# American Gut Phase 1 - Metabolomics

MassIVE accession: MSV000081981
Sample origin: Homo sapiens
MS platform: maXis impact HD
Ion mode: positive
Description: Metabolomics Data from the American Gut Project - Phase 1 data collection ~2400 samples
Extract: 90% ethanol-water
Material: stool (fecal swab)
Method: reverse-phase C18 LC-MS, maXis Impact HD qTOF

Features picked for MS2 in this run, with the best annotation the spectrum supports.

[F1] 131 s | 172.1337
86.058(1)
93.068(1)
95.086(4)
109.101(1)
119.087(4)
130.008(1)
136.112(1) "C9H14N+ (2 H2O lost)"
137.096(17) "C9H13O+ (H2O + NH3 lost)"
138.099(2)
154.123(50) "C9H16NO+ (H2O lost)"
155.121(3)
172.133(100) "precursor"
Result: [M+H]+ of gabapentin (C9H17NO2); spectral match. C1CCCCC1(CN)CC(=O)O. Class: Organic acids and derivatives / Carboxylic acids and derivatives.

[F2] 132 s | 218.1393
85.102(3) "C6H13+"
86.965(3)
88.038(2)
112.113(1) "C7H14N+"
118.985(3)
130.999(2)
158.118(31) "C8H16NO2+ (C2H4O2 lost)"
159.008(2)
159.122(3)
161.020(1)
170.028(1)
172.133(13) "C9H18NO2+ (CH2O2 lost)"
177.934(2)
178.069(3)
194.976(2)
196.037(1)
205.060(1)
218.139(100) "precursor"
Result: Composition C10H20NO4+; not identified further. Confidence 1.00.

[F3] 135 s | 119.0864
78.986(8)
91.055(27) "C7H7+ (C2H4 lost)"
93.071(5)
117.072(11)
119.085(100) "precursor"
Result: Composition C9H11+; not identified further. Confidence 0.91.

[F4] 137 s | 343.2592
137.096(7) "C9H13O+"
154.123(24) "C9H16NO+"
172.134(100) "C9H18NO2+"
173.138(10)
Result: Composition C18H35N2O4+; not identified further. Likely class: Carboxylic acids and derivatives. Confidence 1.00.

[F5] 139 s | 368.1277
106.065(20) "C7H8N+"
128.054(7) "C6H10NS+"
130.072(9)
134.058(4)
151.088(11)
160.044(12)
164.070(4) "C9H10NO2+"
172.132(4) "C9H18NO2+"
174.060(8)
175.086(16) "C10H11N2O+"
189.072(9)
190.069(4)
191.082(15) "C10H11N2O2+"
192.061(6) "C5H10N3O5+"
209.095(4)
210.096(4)
216.082(5)
233.114(4)
250.087(5)
261.104(8) "C14H17N2OS+"
278.132(3)
279.121(10) "C15H19O5+ (CH3N3S lost)"
306.124(4)
307.110(39) "C15H19N2O3S+ (CH3NO2 lost)"
308.107(3)
324.136(100) "C15H22N3O3S+ (CO2 lost)"
325.141(19)
368.128(6) "precursor"
Result: Ion C16H22N3O5S+, likely [M+H]+ of C16H21N3O5S; structure open. Confidence 0.96.
Candidates for C16H21N3O5S [M+H]+, with the chance of each: CC1(C)SC(C(NC(=O)C(N)c2ccccc2)C(=O)O)NC1C(=O)O, p=0.51; something else, p=0.49
